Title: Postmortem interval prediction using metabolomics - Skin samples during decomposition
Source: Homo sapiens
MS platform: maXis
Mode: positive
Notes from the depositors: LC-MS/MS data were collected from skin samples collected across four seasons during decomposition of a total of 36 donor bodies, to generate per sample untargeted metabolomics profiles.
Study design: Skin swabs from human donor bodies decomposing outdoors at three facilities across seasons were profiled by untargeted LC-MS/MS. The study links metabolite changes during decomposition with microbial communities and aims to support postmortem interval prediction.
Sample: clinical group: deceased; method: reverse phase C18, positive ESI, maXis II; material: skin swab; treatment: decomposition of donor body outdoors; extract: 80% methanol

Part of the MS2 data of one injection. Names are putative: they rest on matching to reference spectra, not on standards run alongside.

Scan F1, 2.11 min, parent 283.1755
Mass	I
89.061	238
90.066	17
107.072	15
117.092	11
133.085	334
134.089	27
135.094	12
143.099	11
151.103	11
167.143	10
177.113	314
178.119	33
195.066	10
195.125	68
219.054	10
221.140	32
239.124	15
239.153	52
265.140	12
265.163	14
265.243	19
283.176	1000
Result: C12H26O7, [M+H]+: Hexaethylene glycol or an isomer (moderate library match). OCCOCCOCCOCCOCCOCCO. (Organooxygen compounds).
Fragment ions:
- 89.061 C4H9O2+ (loss of C8H18O5)
- 133.085 C6H13O3+ (loss of C6H14O4)
- 177.113 C8H17O4+ (loss of C4H10O3)
- 283.176 C12H27O7+ precursor

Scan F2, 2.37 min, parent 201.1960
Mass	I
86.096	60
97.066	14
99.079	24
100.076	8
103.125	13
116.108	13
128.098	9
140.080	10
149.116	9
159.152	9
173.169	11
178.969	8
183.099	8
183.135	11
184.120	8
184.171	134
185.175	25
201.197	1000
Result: Ion C11H25N2O+, likely [M+H]+ of C11H24N2O; structure open. Estimated probability 0.98.
Possible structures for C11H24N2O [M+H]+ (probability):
- N-(5-aminopentyl)hexanamide, CCCCCC(=O)NCCCCCN (in silico), p=0.08
- N-(5-aminopentan-2-yl)hexanamide, CCCCCC(=O)NC(C)CCCN, p=0.07
- none of these, p=0.85
Fragment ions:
- 86.096 C5H12N+ (loss of C6H13NO)
- 97.066 C6H9O+ (loss of C5H16N2)
- 99.079 C6H11O+ (loss of C5H14N2)
- 100.076 C5H10NO+ (loss of C6H15N)
- 103.125 C5H15N2+ (loss of C6H10O)
- 116.108 C6H14NO+ (loss of C5H11N)
- 184.171 C11H22NO+ (loss of NH3)
- 201.197 C11H25N2O+ precursor

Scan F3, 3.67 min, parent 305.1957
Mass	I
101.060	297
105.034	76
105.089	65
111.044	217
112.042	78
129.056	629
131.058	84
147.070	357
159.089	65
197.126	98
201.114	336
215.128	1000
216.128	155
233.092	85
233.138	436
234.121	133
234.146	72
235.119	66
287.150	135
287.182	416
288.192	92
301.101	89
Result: Ion C15H29O6+, likely [M+H]+ of C15H28O6; structure open. Class: Fatty Acyls. Estimated probability 0.93.
Possible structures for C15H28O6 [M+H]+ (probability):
- CC(C)(CO)COC(=O)CCCCC(=O)OCCCCO (in silico), p=0.09
- O=C(CCCCC(=O)OCCCCCO)OCCCCO (in silico), p=0.06
- none of these, p=0.85
Fragment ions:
- 101.060 C5H9O2+
- 105.034 C7H5O+
- 111.044 C6H7O2+ (loss of C9H22O4)
- 129.056 C6H9O3+ (loss of C9H20O3)
- 201.114 C10H17O4+ (loss of C5H12O2)
- 215.128 C11H19O4+ (loss of C4H10O2)
- 233.138 C11H21O5+ (loss of C4H8O)
- 235.119 C10H19O6+ (loss of C5H10)

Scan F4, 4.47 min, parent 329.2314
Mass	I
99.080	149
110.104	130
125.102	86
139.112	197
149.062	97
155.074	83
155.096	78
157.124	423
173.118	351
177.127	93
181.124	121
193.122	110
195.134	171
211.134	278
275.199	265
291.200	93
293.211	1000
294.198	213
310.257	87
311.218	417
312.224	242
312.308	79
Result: Ion formula C18H33O5+; adduct and structure open. Estimated probability 0.93.
Fragment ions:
- 99.080 C6H11O+
- 139.112 C9H15O+ (loss of C9H18O4)
- 157.124 C9H17O2+ (loss of C9H16O3)
- 173.118 C9H17O3+ (loss of C9H16O2)
- 177.127 C12H17O+ (loss of C6H16O4)
- 181.124 C11H17O2+ (loss of C7H16O3)
- 211.134 C12H19O3+ (loss of C6H14O2)
- 275.199 C18H27O2+ (loss of 3 H2O)
- 293.211 C18H29O3+ (loss of 2 H2O)

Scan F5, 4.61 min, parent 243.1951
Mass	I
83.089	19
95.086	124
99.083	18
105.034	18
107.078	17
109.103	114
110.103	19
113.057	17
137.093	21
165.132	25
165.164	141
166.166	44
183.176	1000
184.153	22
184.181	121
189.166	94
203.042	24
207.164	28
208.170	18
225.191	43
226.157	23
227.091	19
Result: Ion formula C14H27O3+; adduct and structure open. Estimated probability 1.00.
Fragment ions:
- 95.086 C7H11+ (loss of C7H16O3)
- 165.164 C12H21+ (loss of C2H6O3)
- 183.176 C12H23O+ (loss of C2H4O2)
- 189.166 C14H21+ (loss of 3 H2O)

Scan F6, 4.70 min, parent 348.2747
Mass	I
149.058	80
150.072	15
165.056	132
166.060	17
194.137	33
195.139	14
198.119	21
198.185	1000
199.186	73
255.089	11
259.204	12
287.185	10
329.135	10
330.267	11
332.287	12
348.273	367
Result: Ion C18H38NO5+, likely [M+H]+ of C18H37NO5; structure open. Estimated probability 0.99.
Possible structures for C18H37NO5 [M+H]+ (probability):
- CCCCCCCCCC(=O)NCCOCCOCCOCCO (in silico), p=0.23
- none of these, p=0.77
Fragment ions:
- 198.185 C12H24NO+ (loss of C6H14O4)
- 348.273 C18H38NO5+ precursor

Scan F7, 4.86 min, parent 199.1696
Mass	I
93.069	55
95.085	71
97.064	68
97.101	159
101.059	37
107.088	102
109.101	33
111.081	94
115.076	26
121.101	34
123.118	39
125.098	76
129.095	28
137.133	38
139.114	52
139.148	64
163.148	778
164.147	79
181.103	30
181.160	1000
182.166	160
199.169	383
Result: Ion formula C12H23O2+; adduct and structure open. Class: Lactones. Estimated probability 1.00.
Fragment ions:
- 93.069 C7H9+ (loss of C5H14O2)
- 95.085 C7H11+ (loss of C5H12O2)
- 97.064 C6H9O+ (loss of C6H14O)
- 97.101 C7H13+ (loss of C5H10O2)
- 111.081 C7H11O+ (loss of C5H12O)
- 139.148 C10H19+ (loss of C2H4O2)
- 163.148 C12H19+ (loss of 2 H2O)
- 181.160 C12H21O+ (loss of H2O)
- 199.169 C12H23O2+ precursor

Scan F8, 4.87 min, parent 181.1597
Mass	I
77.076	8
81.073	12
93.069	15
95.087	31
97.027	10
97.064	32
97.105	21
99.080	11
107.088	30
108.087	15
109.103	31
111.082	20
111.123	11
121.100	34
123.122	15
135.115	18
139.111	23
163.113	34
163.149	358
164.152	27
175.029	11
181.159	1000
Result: Ion formula C12H21O+; adduct and structure open. Estimated probability 0.99. May be an in-source fragment of F7.
Fragment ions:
- 93.069 C7H9+ (loss of C5H12O)
- 95.087 C7H11+ (loss of C5H10O)
- 97.064 C6H9O+ (loss of C6H12)
- 109.103 C8H13+ (loss of C4H8O)
- 111.082 C7H11O+ (loss of C5H10)
- 121.100 C9H13+ (loss of C3H8O)
- 139.111 C9H15O+ (loss of C3H6)
- 163.149 C12H19+ (loss of H2O)
- 181.159 C12H21O+ precursor

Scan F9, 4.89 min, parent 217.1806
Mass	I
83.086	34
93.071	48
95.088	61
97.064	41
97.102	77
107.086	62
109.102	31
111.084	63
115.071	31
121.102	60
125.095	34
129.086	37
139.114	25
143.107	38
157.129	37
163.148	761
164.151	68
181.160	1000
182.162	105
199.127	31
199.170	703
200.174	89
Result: Ion C12H25O3+, likely [M+H]+ of C12H24O3; structure open. Estimated probability 0.98.
Fragment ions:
- 93.071 C7H9+ (loss of C5H16O3)
- 97.064 C6H9O+ (loss of C6H16O2)
- 97.102 C7H13+ (loss of C5H12O3)
- 107.086 C8H11+ (loss of C4H14O3)
- 121.102 C9H13+ (loss of C3H12O3)
- 163.148 C12H19+ (loss of 3 H2O)
- 181.160 C12H21O+ (loss of 2 H2O)
- 199.170 C12H23O2+ (loss of H2O)

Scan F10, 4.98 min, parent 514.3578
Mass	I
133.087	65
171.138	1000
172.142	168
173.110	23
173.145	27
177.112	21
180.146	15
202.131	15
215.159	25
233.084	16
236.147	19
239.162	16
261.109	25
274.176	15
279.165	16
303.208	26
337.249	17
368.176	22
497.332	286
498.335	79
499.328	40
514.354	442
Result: Ion C24H52NO10+, likely [M+NH4]+ of C24H48O10; structure open. Estimated probability 0.96.
Possible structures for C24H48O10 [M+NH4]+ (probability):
- CCCCCCCC(=O)OCCOCCOCCOCCOCCOCCOCCOCCO, p=0.42
- CCCCC(CC)C(=O)OCCOCCOCCOCCOCCOCCOCCOCCO, p=0.23
- none of these, p=0.35
Fragment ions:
- 133.087 C6H13O3+
- 171.138 C10H19O2+
- 497.332 C24H49O10+ (loss of NH3)
- 514.354 C24H52NO10+ precursor

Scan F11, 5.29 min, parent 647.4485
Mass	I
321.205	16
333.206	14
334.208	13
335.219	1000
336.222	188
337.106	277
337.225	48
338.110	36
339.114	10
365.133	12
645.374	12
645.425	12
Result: Ion formula C36H64NaO8+; adduct and structure open. Estimated probability 0.98.

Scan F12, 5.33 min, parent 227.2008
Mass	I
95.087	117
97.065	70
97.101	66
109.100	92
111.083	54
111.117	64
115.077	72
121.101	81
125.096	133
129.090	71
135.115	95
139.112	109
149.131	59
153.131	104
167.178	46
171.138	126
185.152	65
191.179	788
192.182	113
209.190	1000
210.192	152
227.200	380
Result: Ion formula C14H27O2+; adduct and structure open. Class: Lactones. Estimated probability 1.00.
Fragment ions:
- 95.087 C7H11+ (loss of C7H16O2)
- 97.065 C6H9O+ (loss of C8H18O)
- 97.101 C7H13+ (loss of C7H14O2)
- 109.100 C8H13+ (loss of C6H14O2)
- 111.117 C8H15+ (loss of C6H12O2)
- 115.077 C6H11O2+ (loss of C8H16)
- 121.101 C9H13+ (loss of C5H14O2)
- 125.096 C8H13O+ (loss of C6H14O)
- 129.090 C7H13O2+ (loss of C7H14)
- 139.112 C9H15O+ (loss of C5H12O)
- 149.131 C11H17+ (loss of C3H10O2)
- 171.138 C10H19O2+ (loss of C4H8)
- 185.152 C11H21O2+ (loss of C3H6)
- 191.179 C14H23+ (loss of 2 H2O)
- 209.190 C14H25O+ (loss of H2O)
- 227.200 C14H27O2+ precursor

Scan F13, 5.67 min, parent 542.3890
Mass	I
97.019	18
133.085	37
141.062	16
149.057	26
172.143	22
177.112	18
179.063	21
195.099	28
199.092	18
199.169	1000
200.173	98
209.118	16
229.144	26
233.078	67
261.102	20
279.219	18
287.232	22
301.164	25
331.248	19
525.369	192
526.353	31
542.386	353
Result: Ion C26H56NO10+, likely [M+NH4]+ of C26H52O10; structure open. Class: Fatty Acyls. Estimated probability 0.94.
Possible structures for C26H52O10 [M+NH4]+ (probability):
- CCCCCCCCCC(=O)OCCOCCOCCOCCOCCOCCOCCOCCO, p=0.46
- none of these, p=0.54
Fragment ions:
- 199.169 C12H23O2+
- 525.369 C26H53O10+ (loss of NH3)
- 542.386 C26H56NO10+ precursor

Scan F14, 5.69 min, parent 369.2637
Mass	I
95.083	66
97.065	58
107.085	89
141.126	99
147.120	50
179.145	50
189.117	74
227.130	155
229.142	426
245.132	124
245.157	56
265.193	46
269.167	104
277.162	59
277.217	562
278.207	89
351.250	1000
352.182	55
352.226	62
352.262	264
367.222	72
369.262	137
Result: Ion formula probably C21H37O5+. Estimated probability 0.57.
Fragment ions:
- 97.065 C6H9O+
- 107.085 C8H11+
- 141.126 C9H17O+
- 227.130 C12H19O4+ (loss of C9H18O)
- 229.142 C12H21O4+ (loss of C9H16O)
- 265.193 C20H25+ (loss of CH12O5)
- 277.217 C18H29O2+ (loss of C3H8O3)
- 351.250 C21H35O4+ (loss of H2O)
- 369.262 C21H37O5+ precursor

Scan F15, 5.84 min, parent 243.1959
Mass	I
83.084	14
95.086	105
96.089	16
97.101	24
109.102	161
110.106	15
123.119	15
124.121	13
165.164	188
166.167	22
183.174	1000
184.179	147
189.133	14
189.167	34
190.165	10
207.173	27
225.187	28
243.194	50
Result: Ion C14H27O3+, likely [M+H]+ of C14H26O3; structure open. Estimated probability 0.71.
Fragment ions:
- 95.086 C7H11+ (loss of C7H16O3)
- 109.102 C8H13+ (loss of C6H14O3)
- 165.164 C12H21+ (loss of C2H6O3)
- 183.174 C12H23O+ (loss of C2H4O2)
- 243.194 C14H27O3+ precursor

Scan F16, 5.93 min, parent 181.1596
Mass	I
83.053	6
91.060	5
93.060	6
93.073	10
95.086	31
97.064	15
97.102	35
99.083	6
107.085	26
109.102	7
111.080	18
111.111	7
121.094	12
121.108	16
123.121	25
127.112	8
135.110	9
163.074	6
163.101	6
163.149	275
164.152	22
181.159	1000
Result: Ion formula C12H21O+; adduct and structure open. Estimated probability 1.00.
Fragment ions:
- 95.086 C7H11+ (loss of C5H10O)
- 97.064 C6H9O+ (loss of C6H12)
- 97.102 C7H13+ (loss of C5H8O)
- 107.085 C8H11+ (loss of C4H10O)
- 111.080 C7H11O+ (loss of C5H10)
- 163.149 C12H19+ (loss of H2O)
- 181.159 C12H21O+ precursor

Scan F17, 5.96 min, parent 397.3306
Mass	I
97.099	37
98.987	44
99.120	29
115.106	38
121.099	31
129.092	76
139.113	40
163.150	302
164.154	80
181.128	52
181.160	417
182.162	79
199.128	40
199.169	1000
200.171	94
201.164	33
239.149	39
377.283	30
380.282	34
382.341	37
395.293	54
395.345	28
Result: Ion formula C24H45O4+; adduct and structure open. Class: Lactones. Another ion of the same compound would help confirm this. Estimated probability 0.97.
Fragment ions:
- 129.092 C7H13O2+
- 181.160 C12H21O+
- 199.169 C12H23O2+ (loss of C12H22O2)

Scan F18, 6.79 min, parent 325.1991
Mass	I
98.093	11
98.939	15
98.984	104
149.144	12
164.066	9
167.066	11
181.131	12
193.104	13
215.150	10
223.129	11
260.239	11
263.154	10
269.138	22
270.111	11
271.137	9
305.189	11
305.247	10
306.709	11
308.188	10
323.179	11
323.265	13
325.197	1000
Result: Ion C16H30NaO5+, likely [M+Na]+ of C16H30O5; structure open. Class: Fatty Acyls. Another ion of the same compound would help confirm this. Estimated probability 0.92.
Fragment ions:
- 167.066 C7H12NaO3+ (loss of C9H18O2)
- 223.129 C11H20NaO3+ (loss of C5H10O2)
- 269.138 C12H22NaO5+ (loss of C4H8)
- 325.197 C16H30NaO5+ precursor

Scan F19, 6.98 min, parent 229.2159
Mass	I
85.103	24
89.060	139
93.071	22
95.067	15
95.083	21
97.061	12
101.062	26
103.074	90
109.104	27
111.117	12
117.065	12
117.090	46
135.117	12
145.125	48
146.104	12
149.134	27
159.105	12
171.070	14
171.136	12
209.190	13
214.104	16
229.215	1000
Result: Ion formula C14H29O2+; adduct and structure open. Class: Fatty Acyls. Estimated probability 0.98.
Possible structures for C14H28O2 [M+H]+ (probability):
- Ethyl dodecanoate, CCCCCCCCCCCC(=O)OCC, p=0.20
- Methyl tridecanoate, CCCCCCCCCCCCC(=O)OC, p=0.10
- Dodecyl acetate, CCCCCCCCCCCCOC(C)=O, p=0.09
- Myristic acid, CCCCCCCCCCCCCC(=O)O, p=0.04
- none of these, p=0.57
Fragment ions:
- 85.103 C6H13+ (loss of C8H16O2)
- 93.071 C7H9+ (loss of C7H20O2)
- 101.062 C5H9O2+ (loss of C9H20)
- 103.074 C5H11O2+ (loss of C9H18)
- 111.117 C8H15+ (loss of C6H14O2)
- 117.090 C6H13O2+ (loss of C8H16)
- 149.134 C11H17+ (loss of C3H12O2)
- 229.215 C14H29O2+ precursor

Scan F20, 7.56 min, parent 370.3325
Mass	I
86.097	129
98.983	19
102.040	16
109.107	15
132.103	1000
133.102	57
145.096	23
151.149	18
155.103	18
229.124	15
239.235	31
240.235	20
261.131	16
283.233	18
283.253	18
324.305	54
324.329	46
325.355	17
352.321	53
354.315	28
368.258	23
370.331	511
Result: Ion C22H44NO3+, likely [M+H]+ of C22H43NO3; structure open. Class: Carboxylic acids and derivatives. Estimated probability 0.94.
Possible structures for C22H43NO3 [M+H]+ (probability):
- Leu-C16:0, CCCCCCCCCCCCCCCC(=O)NC(CC(C)C)C(=O)O, p=0.38
- N-Palmitoyl isoleucine, CCCCCCCCCCCCCCCC(=O)NC(C(=O)O)C(C)CC, p=0.15
- none of these, p=0.47
Fragment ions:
- 86.097 C5H12N+
- 132.103 C6H14NO2+
- 133.102 C10H13+
- 324.329 C21H42NO+ (loss of CH2O2)
- 352.321 C22H42NO2+ (loss of H2O)
- 370.331 C22H44NO3+ precursor

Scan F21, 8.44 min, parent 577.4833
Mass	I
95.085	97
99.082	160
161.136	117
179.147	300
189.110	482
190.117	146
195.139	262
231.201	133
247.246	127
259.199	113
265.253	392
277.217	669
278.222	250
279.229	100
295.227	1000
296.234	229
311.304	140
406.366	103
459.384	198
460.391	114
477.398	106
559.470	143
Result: Ion formula C36H65O5+; adduct and structure open. Estimated probability 0.98.
Fragment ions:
- 95.085 C7H11+
- 99.082 C6H11O+
- 189.110 C9H17O4+
- 195.139 C12H19O2+
- 265.253 C18H33O+
- 277.217 C18H29O2+
- 279.229 C18H31O2+
- 295.227 C18H31O3+
- 459.384 C30H51O3+ (loss of C6H14O2)
- 477.398 C30H53O4+ (loss of C6H12O)
- 559.470 C36H63O4+ (loss of H2O)

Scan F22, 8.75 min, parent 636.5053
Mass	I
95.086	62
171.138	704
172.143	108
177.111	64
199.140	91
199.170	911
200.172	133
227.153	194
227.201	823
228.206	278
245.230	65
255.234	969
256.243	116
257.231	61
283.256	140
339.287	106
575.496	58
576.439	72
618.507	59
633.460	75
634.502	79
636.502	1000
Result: Ion formula C34H70NO9+; adduct and structure open. Estimated probability 0.97.
Fragment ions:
- 95.086 C7H11+
- 171.138 C10H19O2+
- 199.170 C12H23O2+
- 227.201 C14H27O2+
- 255.234 C16H31O2+
- 339.287 C21H39O3+
- 636.502 C34H70NO9+ precursor
